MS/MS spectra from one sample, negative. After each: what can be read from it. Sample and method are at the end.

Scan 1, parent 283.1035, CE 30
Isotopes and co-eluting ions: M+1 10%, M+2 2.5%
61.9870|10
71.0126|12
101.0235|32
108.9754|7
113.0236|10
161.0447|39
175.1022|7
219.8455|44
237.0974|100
Ion formula C10H19O9-; adduct and structure open. Eluted at 6.3 min.
Fragment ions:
- 237.0974 C9H17O7-
- 161.0447 C6H9O5-
- 113.0236 C5H5O3-
- 108.9754 CHO6-
- 101.0235 C4H5O3-
- 71.0126 C3H3O2-

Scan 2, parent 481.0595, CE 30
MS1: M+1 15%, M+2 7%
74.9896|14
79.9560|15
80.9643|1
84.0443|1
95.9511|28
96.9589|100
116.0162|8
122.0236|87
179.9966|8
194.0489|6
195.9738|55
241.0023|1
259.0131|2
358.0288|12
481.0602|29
C16H21N2O11S2-; most likely C16H22N2O11S2 as [M-H]-. No structure assigned. Likely class: Organooxygen compounds. Eluted at 6.4 min.
Fragment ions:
- 481.0602 precursor
- 195.9738 C4H6NO4S2-
- 194.0489 C6H12NO4S-
- 179.9966 C4H6NO5S-
- 122.0236 C6H4NO2-
- 116.0162 C4H6NOS-
- 96.9589 HO4S-
- 74.9896 C2H3OS-
Structure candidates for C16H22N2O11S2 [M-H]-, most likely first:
- 0.18 O=C(OCCCC(=NOS(=O)(=O)O)SC1OC(CO)C(O)C(O)C1O)c1cccnc1 (in silico)
- 0.03 O=C(OCCCC(=NOS(=O)(=O)O)SC1OC(CO)C(O)C(O)C1O)c1ccccn1 (in silico)
- 0.79 something else

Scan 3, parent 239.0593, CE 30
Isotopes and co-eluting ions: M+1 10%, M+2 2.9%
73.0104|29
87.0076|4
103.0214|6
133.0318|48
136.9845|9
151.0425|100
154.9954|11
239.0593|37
Ion formula probably C8H15O6S-. Eluted at 7.7 min.
Fragment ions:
- 239.0593 precursor
- 151.0425 C5H11O3S-
- 133.0318 C5H9O2S-
- 103.0214 C4H7OS-
- 73.0104 C3H5S-

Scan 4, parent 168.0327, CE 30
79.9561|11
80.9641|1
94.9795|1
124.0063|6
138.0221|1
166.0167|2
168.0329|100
Ion C4H10NO4S-; neutral C4H11NO4S, RDBE 0; structure open. Eluted at 7.7 min.
Fragment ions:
- 168.0329 precursor
- 138.0221 C3H8NO3S-
- 124.0063 C2H6NO3S-
- 94.9795 CH3O3S-
- 80.9641 HO3S-

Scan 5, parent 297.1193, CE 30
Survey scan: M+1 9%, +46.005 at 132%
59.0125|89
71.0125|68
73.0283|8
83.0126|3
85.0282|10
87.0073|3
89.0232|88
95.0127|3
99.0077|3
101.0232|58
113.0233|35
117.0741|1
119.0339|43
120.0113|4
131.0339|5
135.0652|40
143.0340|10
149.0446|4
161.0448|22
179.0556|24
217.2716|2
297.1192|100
Ion formula C11H21O9-; adduct and structure open. Eluted at 7.6 min.
Fragment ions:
- 297.1192 precursor
- 179.0556 C6H11O6-
- 161.0448 C6H9O5-
- 149.0446 C5H9O5-
- 143.0340 C6H7O4-
- 135.0652 C5H11O4-
- 131.0339 C5H7O4-
- 119.0339 C4H7O4-
- 113.0233 C5H5O3-
- 101.0232 C4H5O3-
- 89.0232 C3H5O3-
- 85.0282 C4H5O2-
- 73.0283 C3H5O2-
- 71.0125 C3H3O2-
- 59.0125 C2H3O2-

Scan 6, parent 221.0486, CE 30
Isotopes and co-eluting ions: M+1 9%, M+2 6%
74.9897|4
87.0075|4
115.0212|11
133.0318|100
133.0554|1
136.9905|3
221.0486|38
Ion formula probably C8H13O5S-. Eluted at 7.6 min.
Fragment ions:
- 221.0486 precursor
- 133.0318 C5H9O2S-
- 115.0212 C5H7OS-
- 87.0075 C3H3O3-

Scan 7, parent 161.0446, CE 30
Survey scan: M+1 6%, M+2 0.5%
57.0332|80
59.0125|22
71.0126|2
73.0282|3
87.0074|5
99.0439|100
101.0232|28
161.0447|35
Ion formula C6H9O5-; adduct and structure open. Likely class: Fatty Acyls. Eluted at 6.5 min.
Fragment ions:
- 161.0447 precursor
- 101.0232 C4H5O3-
- 99.0439 C5H7O2-
- 87.0074 C3H3O3-
- 59.0125 C2H3O2-
- 57.0332 C3H5O-

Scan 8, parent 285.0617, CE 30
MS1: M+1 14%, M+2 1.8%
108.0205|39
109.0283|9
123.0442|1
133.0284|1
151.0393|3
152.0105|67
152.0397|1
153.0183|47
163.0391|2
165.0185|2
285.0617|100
Ion formula C12H13O8-; adduct and structure open. Likely class: Organooxygen compounds. Eluted at 6.7 min.
Fragment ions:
- 285.0617 precursor
- 153.0183 C7H5O4-
- 151.0393 C8H7O3-
- 109.0283 C6H5O2-

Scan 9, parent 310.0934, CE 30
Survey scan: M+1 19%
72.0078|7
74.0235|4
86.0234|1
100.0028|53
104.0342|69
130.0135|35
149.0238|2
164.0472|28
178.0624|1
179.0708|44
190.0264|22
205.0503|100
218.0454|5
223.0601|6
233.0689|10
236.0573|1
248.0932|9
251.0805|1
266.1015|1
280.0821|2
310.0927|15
C14H16NO7-; most likely C14H17NO7 as [M-H]-. No structure assigned. Likely class: Carboxylic acids and derivatives. Eluted at 5.9 min.
Fragment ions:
- 310.0927 precursor
- 223.0601 C11H11O5-
- 218.0454 C11H8NO4-
- 205.0503 C11H9O4-
- 179.0708 C10H11O3-
- 130.0135 C4H4NO4-
- 104.0342 C3H6NO3-
- 100.0028 C3H2NO3-
- 72.0078 C2H2NO2-
Structure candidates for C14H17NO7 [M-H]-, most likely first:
- 0.22 COc1cc(C=CC(=O)NC(CO)C(=O)O)cc(OC)c1O (in silico)
- 0.78 something else

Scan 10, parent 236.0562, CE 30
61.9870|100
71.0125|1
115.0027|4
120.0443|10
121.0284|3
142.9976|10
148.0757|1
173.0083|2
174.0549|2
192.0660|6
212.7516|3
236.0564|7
Ion formula C11H10NO5-; adduct and structure open. Eluted at 6.2 min.
Fragment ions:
- 236.0564 precursor
- 192.0660 C10H10NO3-
- 142.9976 C5H3O5-
- 120.0443 C7H6NO-
- 115.0027 C4H3O4-

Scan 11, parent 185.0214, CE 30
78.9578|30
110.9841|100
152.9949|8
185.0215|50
Ion formula C4H10O6P-; adduct and structure open. Likely class: Organic phosphoric acids and derivatives. Eluted at 7.7 min.
Fragment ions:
- 185.0215 precursor
- 152.9949 C3H6O5P-
- 110.9841 CH4O4P-
- 78.9578 O3P-

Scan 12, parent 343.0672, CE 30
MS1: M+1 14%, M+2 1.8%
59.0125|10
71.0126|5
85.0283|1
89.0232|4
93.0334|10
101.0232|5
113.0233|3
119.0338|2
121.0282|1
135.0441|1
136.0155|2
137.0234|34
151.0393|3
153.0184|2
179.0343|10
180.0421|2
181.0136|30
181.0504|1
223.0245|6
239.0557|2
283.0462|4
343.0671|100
Ion formula C14H15O10-; adduct and structure open. Eluted at 6.6 min.
Fragment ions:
- 343.0671 precursor
- 239.0557 C11H11O6-
- 223.0245 C10H7O6-
- 181.0136 C8H5O5-
- 179.0343 C9H7O4-
- 153.0184 C7H5O4-
- 151.0393 C8H7O3-
- 137.0234 C7H5O3-
- 119.0338 C4H7O4-
- 113.0233 C5H5O3-
- 101.0232 C4H5O3-
- 93.0334 C6H5O-
- 89.0232 C3H5O3-
- 71.0126 C3H3O2-
- 59.0125 C2H3O2-

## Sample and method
Sample origin: Arabidopsis thaliana
MS platform: Thermo Q Exactive HF hybrid Orbitrap
Method: HILIC amide, negative mode
Material: plant tissue
Project: Arabidopsis Nit1 knockout metabolomics
